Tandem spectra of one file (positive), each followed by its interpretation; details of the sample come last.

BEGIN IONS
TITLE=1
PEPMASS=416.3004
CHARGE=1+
207.1380 14 C13H19O2+
155.1066 6 C9H15O2+
149.0961 100 C10H13O+
147.0804 5 C10H11O+
123.0807 5
121.1015 4
121.0650 30 C8H9O+
111.0808 6 C7H11O+
109.1015 8 C8H13+
109.0652 4 C7H9O+
97.0652 12 C6H9O+
95.0861 8 C7H11+
93.0704 5 C7H9+
END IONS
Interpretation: Best ion formula, uncertain: C22H42NO6+. RT 10.0 min.

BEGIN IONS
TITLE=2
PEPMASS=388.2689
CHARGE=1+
169.0858 29 C9H13O3+
155.1070 55 C9H15O2+
141.0908 48 C8H13O2+
137.0959 29
133.0863 33 C6H13O3+
125.0965 27 C8H13O+
123.1170 44 C9H15+
123.0805 52
121.1011 36
113.0600 47 C6H9O2+
111.0808 37 C7H11O+
109.1015 81 C8H13+
109.0653 33 C7H9O+
107.0862 28 C8H11+
99.0808 52 C6H11O+
99.0445 99 C5H7O2+
97.0652 100 C6H9O+
95.0860 79 C7H11+
93.0702 31 C7H9+
89.0601 39 C4H9O2+
83.0862 32 C6H11+
81.0705 34 C6H9+
END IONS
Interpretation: C20H38NO6+; most likely C20H34O6 as [M+NH4]+. No structure assigned. RT 9.8 min.

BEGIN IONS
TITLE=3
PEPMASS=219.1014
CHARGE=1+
219.1016 100 precursor
201.1271 10
191.1068 20 C12H15O2+
177.1272 5
177.0910 11 C11H13O2+
173.1330 10
173.0964 6 C12H13O+
163.1116 6 C11H15O+
163.0388 16 C9H7O3+
161.1325 7
161.0959 5 C11H13O+
159.1168 17
149.0962 9 C10H13O+
145.1012 7 C11H13+
135.1169 6 C10H15+
131.0857 6 C10H11+
121.1015 15
119.0857 8 C9H11+
107.0856 9 C8H11+
105.0703 6 C8H9+
95.0862 7 C7H11+
82.9455 16
END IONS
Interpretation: The ion is C13H15O3+. RT 10.0 min.

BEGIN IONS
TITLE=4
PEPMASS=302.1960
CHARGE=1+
267.1592 26 C15H23O4+
253.1434 46 C14H21O4+
241.2161 46
225.1486 29 C13H21O3+
211.1329 23 C12H19O3+
207.1378 9 C13H19O2+
197.1535 9 C12H21O2+
179.1431 13 C12H19O+
169.0858 27 C9H13O3+
167.1065 30 C10H15O2+
165.1277 6 C11H17O+
151.0753 8 C9H11O2+
141.0910 8 C8H13O2+
123.1170 5 C9H15+
113.0600 8 C6H9O2+
111.0810 9 C7H11O+
109.1014 6 C8H13+
106.0866 76
95.0861 9 C7H11+
88.0762 100
85.1018 9 C6H13+
81.0704 7 C6H9+
END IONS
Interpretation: The ion is C15H28NO5+. RT 10.0 min.

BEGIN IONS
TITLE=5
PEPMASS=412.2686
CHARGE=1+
371.1631 15
293.1755 20 C17H25O4+
265.1795 100 C16H25O3+
259.1695 13
237.1120 32 C13H17O4+
209.1171 20 C12H17O3+
207.1377 37 C13H19O2+
191.1065 13 C12H15O2+
177.0909 13 C11H13O2+
155.1064 17 C9H15O2+
153.0910 12 C9H13O2+
149.0963 10 C10H13O+
123.0807 14
121.1013 13
119.0858 11 C9H11+
111.0808 10 C7H11O+
109.1012 21 C8H13+
109.0653 10 C7H9O+
107.0858 10 C8H11+
97.0653 61 C6H9O+
95.0860 26 C7H11+
81.0704 11 C6H9+
END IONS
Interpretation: Best ion formula, uncertain: C22H38NO6+. RT 10.3 min.

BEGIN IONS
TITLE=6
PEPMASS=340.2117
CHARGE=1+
323.1859 6 C18H27O5+
322.2447 5
305.1747 88 C18H25O4+
295.2260 7
277.1803 5 C17H25O3+
249.1123 8
225.1483 12 C13H21O3+
221.1167 13
169.0860 5 C9H13O3+
165.0543 10 C9H9O3+
135.1170 5 C10H15+
123.0806 8
121.1014 7
119.0855 5 C9H11+
111.0805 5 C7H11O+
109.1017 11 C8H13+
107.0858 7 C8H11+
99.0445 100 C5H7O2+
97.0653 6 C6H9O+
95.0859 11 C7H11+
85.0652 5 C5H9O+
81.0703 6 C6H9+
END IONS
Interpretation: C18H30NO5+; most likely C18H26O5 as [M+NH4]+. No structure assigned. RT 9.9 min.

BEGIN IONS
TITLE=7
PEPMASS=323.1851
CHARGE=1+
323.1863 100 precursor
305.2113 8
305.1758 33 C18H25O4+
291.1591 36 C17H23O4+
249.1118 12 C14H17O4+
245.1536 13 C16H21O2+
239.1279 10 C13H19O4+
235.0970 7 C13H15O4+
207.1007 8
149.1327 7 C11H17+
137.0960 7
133.1014 7 C10H13+
123.1169 10 C9H15+
123.0806 26
121.1015 11
119.0860 8 C9H11+
109.1016 17 C8H13+
107.0861 8 C8H11+
95.0860 16 C7H11+
93.0703 7 C7H9+
83.0861 7 C6H11+
81.0705 7 C6H9+
END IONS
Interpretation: The ion is C18H27O5+. RT 10.0 min.

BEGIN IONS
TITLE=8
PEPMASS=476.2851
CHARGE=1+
358.2584 62 C19H36NO5+
340.2476 62 C19H34NO4+
322.2369 29
276.2315 21
247.2055 33 C17H27O+
237.2206 35
135.1168 24 C10H15+
123.1169 32 C9H15+
123.0804 22
121.1014 37
113.0600 25 C6H9O2+
111.0809 26 C7H11O+
109.1015 48 C8H13+
107.0859 23 C8H11+
99.0443 23 C5H7O2+
97.1015 28 C7H13+
97.0653 40 C6H9O+
95.0859 73 C7H11+
93.0704 28 C7H9+
83.0861 41 C6H11+
81.0704 62 C6H9+
76.0399 100 C2H6NO2+
END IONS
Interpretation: The ion is C23H42NO9+. RT 10.1 min.

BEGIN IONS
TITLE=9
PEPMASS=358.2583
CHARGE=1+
323.2579 45
305.2471 74
295.2266 25 C18H31O3+
239.1630 30
215.1277 40 C11H19O4+
211.1691 92 C13H23O2+
165.0912 37 C10H13O2+
155.1065 49 C9H15O2+
137.1326 35 C10H17+
137.0959 28
135.1167 30 C10H15+
123.1169 42 C9H15+
123.0806 100
121.1013 42
111.0807 61 C7H11O+
109.1015 89 C8H13+
107.0859 34 C8H11+
99.0444 26 C5H7O2+
97.0652 36 C6H9O+
95.0860 83 C7H11+
83.0862 28 C6H11+
81.0705 48 C6H9+
END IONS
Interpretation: The ion is C19H36NO5+. RT 10.1 min.

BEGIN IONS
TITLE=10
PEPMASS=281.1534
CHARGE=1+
281.1526 30 precursor
263.2348 8
263.2005 8
263.1634 7
263.1425 85
179.1067 17 C11H15O2+
175.0754 100 C11H11O2+
165.0914 7 C10H13O2+
149.1326 6 C11H17+
137.0961 13
135.1164 7 C10H15+
133.1013 6 C10H13+
123.1170 12 C9H15+
123.0808 12
121.1013 11
119.0858 8 C9H11+
109.1015 16 C8H13+
107.0859 9 C8H11+
95.0860 16 C7H11+
93.0703 7 C7H9+
83.0861 9 C6H11+
81.0705 11 C6H9+
END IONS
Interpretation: The ion is C19H21O2+. RT 10.2 min.

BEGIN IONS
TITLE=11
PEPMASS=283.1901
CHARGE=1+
283.1909 76 precursor
265.2162 26
265.1803 100 C16H25O3+
251.1636 23
237.1850 23 C15H25O2+
209.1171 56 C12H17O3+
195.1013 28 C11H15O3+
181.1223 79 C11H17O2+
149.1322 21 C11H17+
135.1170 19 C10H15+
127.1118 25 C8H15O+
127.0756 26 C7H11O2+
125.0597 20 C7H9O2+
123.1171 19 C9H15+
123.0806 47
121.1014 49
109.1015 48 C8H13+
107.0858 26 C8H11+
95.0860 45 C7H11+
83.0861 20 C6H11+
81.0705 33 C6H9+
75.0447 21 C3H7O2+
END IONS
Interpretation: The ion is C16H27O4+. RT 10.2 min.

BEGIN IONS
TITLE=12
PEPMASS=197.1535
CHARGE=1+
197.1536 87 precursor
179.1062 10
179.0702 39
151.0753 9
141.0910 100 C8H13O2+
139.0754 24
139.0157 7
137.0961 34
123.0807 60
121.1014 17
119.0854 7 C9H11+
113.0601 8 C6H9O2+
111.0807 12 C7H11O+
109.1015 40 C8H13+
109.0651 11 C7H9O+
107.0859 11 C8H11+
105.0702 7 C8H9+
97.0652 18 C6H9O+
95.0860 49 C7H11+
83.0860 7 C6H11+
83.0498 9 C5H7O+
81.0705 11 C6H9+
END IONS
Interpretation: The ion is C12H21O2+. RT 9.9 min.

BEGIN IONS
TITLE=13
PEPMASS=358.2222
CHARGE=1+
317.1725 14
295.1904 19 C17H27O4+
281.1746 90 C16H25O4+
253.1072 19
239.1277 13 C13H19O4+
225.1121 37 C12H17O4+
207.1372 12
207.1015 37
179.1068 17 C11H15O2+
165.0910 63 C10H13O2+
155.1067 16 C9H15O2+
153.0909 12 C9H13O2+
149.0961 100 C10H13O+
137.0961 14
127.0755 15 C7H11O2+
123.0806 12
121.1015 14
121.0650 26 C8H9O+
119.0857 13 C9H11+
109.1016 23 C8H13+
97.0652 24 C6H9O+
95.0860 20 C7H11+
END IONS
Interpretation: C18H32NO6+; most likely C18H28O6 as [M+NH4]+. No structure assigned. RT 9.8 min.

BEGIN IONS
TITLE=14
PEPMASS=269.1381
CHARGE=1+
251.2003 10
237.1119 41 C13H17O4+
213.1118 4 C11H17O4+
209.1171 100 C12H17O3+
191.1065 8 C12H15O2+
181.1220 5 C11H17O2+
181.0495 5 C9H9O4+
153.0546 13 C8H9O3+
135.1168 4 C10H15+
121.1014 7
115.0392 5 C5H7O3+
111.0443 10 C6H7O2+
109.1014 5 C8H13+
107.0859 4 C8H11+
97.0652 5 C6H9O+
95.0860 7 C7H11+
81.0705 5 C6H9+
END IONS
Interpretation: The ion is C14H21O5+. RT 10.0 min.

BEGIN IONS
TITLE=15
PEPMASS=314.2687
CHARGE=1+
297.2422 34 C18H33O3+
296.2943 15
286.1065 14
279.2316 100 C18H31O2+
268.0965 19
261.2205 17
243.2105 10 C18H27+
233.2259 18
203.1797 10 C15H23+
155.1067 8 C9H15O2+
151.1481 9 C11H19+
149.1324 23 C11H17+
139.1116 12 C9H15O+
137.1323 10 C10H17+
137.0961 19
135.1167 9 C10H15+
123.1169 16 C9H15+
121.1014 15
109.1015 50 C8H13+
107.0858 9 C8H11+
95.0860 23 C7H11+
81.0704 11 C6H9+
END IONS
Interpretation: C18H36NO3+; most likely C18H32O3 as [M+NH4]+. No structure assigned. RT 10.2 min.

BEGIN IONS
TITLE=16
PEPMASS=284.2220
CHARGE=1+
267.1954 100 C16H27O3+
266.2188 8
249.1849 42 C16H25O2+
221.1897 46 C15H25O+
193.1223 19
165.1274 27 C11H17O+
151.1478 13 C11H19+
149.0960 17 C10H13O+
149.0598 20 C9H9O2+
147.1168 20 C11H15+
137.1327 12 C10H17+
135.1170 12 C10H15+
133.1012 12 C10H13+
123.1168 8 C9H15+
123.0806 13
121.1014 44
119.0856 13 C9H11+
109.1016 13 C8H13+
109.0652 10 C7H9O+
107.0860 14 C8H11+
95.0860 19 C7H11+
81.0705 13 C6H9+
END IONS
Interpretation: The ion is C16H30NO3+. RT 9.9 min.

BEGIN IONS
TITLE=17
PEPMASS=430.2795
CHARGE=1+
321.2065 29 C19H29O4+
225.1487 20 C13H21O3+
169.0859 100 C9H13O3+
155.1067 25 C9H15O2+
153.0909 25 C9H13O2+
141.0909 22 C8H13O2+
139.0753 24
137.0960 29
127.0753 20 C7H11O2+
123.1171 27 C9H15+
123.0807 49
121.1015 23
113.0601 28 C6H9O2+
111.0808 33 C7H11O+
109.1015 42 C8H13+
107.0859 26 C8H11+
101.0601 35 C5H9O2+
99.0809 70 C6H11O+
99.0445 44 C5H7O2+
97.0653 67 C6H9O+
95.0860 49 C7H11+
81.0705 25 C6H9+
END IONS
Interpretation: C22H40NO7+; most likely C22H36O7 as [M+NH4]+. No structure assigned. RT 9.9 min.

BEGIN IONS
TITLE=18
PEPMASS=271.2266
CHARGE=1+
235.2056 47 C16H27O+
217.1950 94 C16H25+
169.1225 25 C10H17O2+
161.1324 36
147.1169 36 C11H15+
137.0962 31
135.1168 39 C10H15+
133.1012 70 C10H13+
123.1168 52 C9H15+
123.0805 35
121.1013 45
119.0856 41 C9H11+
111.1170 24 C8H15+
109.1014 85 C8H13+
107.0858 44 C8H11+
105.0703 29 C8H9+
97.1017 55 C7H13+
97.0652 30 C6H9O+
95.0860 100 C7H11+
93.0704 31 C7H9+
83.0862 56 C6H11+
81.0705 75 C6H9+
END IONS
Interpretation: C16H31O3+; most likely C16H30O3 as [M+H]+. No structure assigned. RT 10.0 min.

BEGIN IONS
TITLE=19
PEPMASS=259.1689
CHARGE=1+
259.1690 100 precursor
241.1586 5 C17H21O+
231.1741 31 C16H23O+
217.1584 8 C15H21O+
217.1234 4 C14H17O2+
213.1634 6 C16H21+
203.1064 17 C13H15O2+
200.9908 8
199.1482 18 C15H19+
175.1112 7
171.1163 5
161.0959 6 C11H13O+
159.1168 4 C12H15+
157.1012 5 C12H13+
147.1168 5 C11H15+
135.0808 6 C9H11O+
133.1012 4 C10H13+
123.0808 5
121.0648 4 C8H9O+
119.0855 5 C9H11+
107.0859 4 C8H11+
95.0860 5 C7H11+
END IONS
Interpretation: The ion is C17H23O2+. RT 10.0 min.

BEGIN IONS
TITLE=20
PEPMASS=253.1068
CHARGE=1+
253.1045 15
235.2050 11
235.1692 13
235.1326 11
207.1014 100 C12H15O3+
189.0910 12 C12H13O2+
179.1067 31 C11H15O2+
161.0961 15 C11H13O+
151.1118 11 C10H15O+
151.0390 25 C8H7O3+
137.0962 16
133.1013 17 C10H13+
123.1169 16 C9H15+
123.0806 23
121.1014 15
119.0857 15 C9H11+
111.0807 17 C7H11O+
109.1015 32 C8H13+
107.0859 17 C8H11+
95.0860 32 C7H11+
83.0862 12 C6H11+
81.0704 21 C6H9+
END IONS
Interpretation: C13H17O5+; most likely C13H16O5 as [M+H]+. No structure assigned. RT 10.2 min.

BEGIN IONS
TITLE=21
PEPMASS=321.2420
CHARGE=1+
321.2405 100 precursor
303.2316 60 C20H31O2+
285.2214 23 C20H29O+
243.1739 15
189.1638 21
187.1477 14 C14H19+
175.1481 23 C13H19+
159.1167 16 C12H15+
149.1322 16 C11H17+
147.1166 24 C11H15+
135.1167 26 C10H15+
133.1013 28 C10H13+
123.1169 17 C9H15+
123.0806 24
121.1014 28
119.0858 23 C9H11+
109.1015 32 C8H13+
107.0858 23 C8H11+
95.0860 32 C7H11+
93.0705 15 C7H9+
83.0859 15 C6H11+
81.0704 23 C6H9+
END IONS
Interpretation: [M+H]+ of C20H32O3. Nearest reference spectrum 6-Oxocativic acid, CC1=CC(=O)C2C(C)(C)CCCC2(C)C1CCC(C)CC(=O)O; the fit is partial, so an isomer is as likely. Ambiguous: CC1=C(CCC(C)CC(=O)O)C2(C)CCCC(C)(C)C2C(=O)C1 fits too. (Lipids and lipid-like molecules > Prenol lipids). RT 10.0 min.

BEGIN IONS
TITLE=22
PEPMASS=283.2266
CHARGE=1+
265.2166 100 C17H29O2+
265.1808 36
247.2056 24 C17H27O+
209.1167 35
181.1222 27 C11H17O2+
149.1325 23 C11H17+
147.1167 20 C11H15+
135.1168 30 C10H15+
133.1011 17 C10H13+
127.1118 38 C8H15O+
123.1170 24 C9H15+
123.0807 50
121.1014 66
111.0807 16 C7H11O+
109.1015 46 C8H13+
107.0858 25 C8H11+
97.1015 19 C7H13+
97.0654 22 C6H9O+
95.0860 54 C7H11+
93.0702 20 C7H9+
83.0861 23 C6H11+
81.0705 43 C6H9+
END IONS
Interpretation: The ion is C17H31O3+. RT 10.2 min.

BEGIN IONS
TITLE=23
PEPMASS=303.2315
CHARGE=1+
303.2320 100 precursor
285.1856 18
285.1484 20
257.1893 20
189.1640 34 C14H21+
175.1482 19 C13H19+
173.1322 17 C13H17+
147.1167 36 C11H15+
135.1169 22 C10H15+
133.1013 30 C10H13+
123.1169 18 C9H15+
121.1013 31
119.0857 36 C9H11+
109.1015 36 C8H13+
107.0850 26 C8H11+
106.0868 19
105.0704 25 C8H9+
95.0861 34 C7H11+
93.0704 20 C7H9+
88.0763 28
83.0862 16 C6H11+
81.0704 37 C6H9+
END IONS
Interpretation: The ion is C20H31O2+. Co-elutes with scan 21, which gives this ion as a fragment: possibly formed in the source. RT 10.0 min.

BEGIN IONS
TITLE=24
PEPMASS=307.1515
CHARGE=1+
307.1516 100 precursor
289.2159 10
289.1795 18
279.1947 6
275.1631 12
261.1468 10 C14H22NaO3+
247.1692 7
233.1173 5 C14H17O3+
137.0958 5
135.1171 5 C10H15+
123.1170 5 C9H15+
123.0805 10
121.1014 8
109.1015 13 C8H13+
109.0650 5 C7H9O+
107.0858 8 C8H11+
99.0445 20 C5H7O2+
97.0651 6 C6H9O+
95.0861 12 C7H11+
93.0702 5 C7H9+
83.0860 5 C6H11+
81.0704 9 C6H9+
END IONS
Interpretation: C15H24NaO5+; most likely C15H24O5 as [M+Na]+. No structure assigned. RT 10.1 min.
Chance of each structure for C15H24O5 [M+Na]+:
- CCC1C(O)OC2OC3CCC4C(C)CCC1C24OO3 (8%)
- Dihydroartemisinin, CC1CCC2C(C)C(O)OC3OC4(C)CCC1C32OO4 (5%)
- CC1COC2OC3(C)CC(O)C4C(C)CCC1C24OO3 (5%)
- other (82%)

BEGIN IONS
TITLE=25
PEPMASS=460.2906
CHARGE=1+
342.2636 22 C19H36NO4+
324.2531 100 C19H34NO3+
278.2473 17 C18H32NO+
249.2215 10 C17H29O+
197.1538 10 C12H21O2+
181.1223 12 C11H17O2+
123.1169 22 C9H15+
123.0807 12
121.1014 12
119.0854 8 C9H11+
111.0807 12 C7H11O+
109.1016 21 C8H13+
107.0860 14 C8H11+
99.0443 10 C5H7O2+
97.1017 10 C7H13+
97.0653 22 C6H9O+
95.0860 33 C7H11+
95.0496 8 C6H7O+
93.0703 11 C7H9+
83.0861 17 C6H11+
81.0705 21 C6H9+
76.0400 36 C2H6NO2+
END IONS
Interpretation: The ion is C23H42NO8+. Likely class: Carboxylic acids and derivatives. RT 10.1 min.

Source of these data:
Instrument: Q Exactive
Run type: blank
Method: IODA acquisition, positive mode
Title: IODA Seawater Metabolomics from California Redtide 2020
Keywords: DOM, Redtide, California, IODA, DDA, LC-MS/MS
Accession: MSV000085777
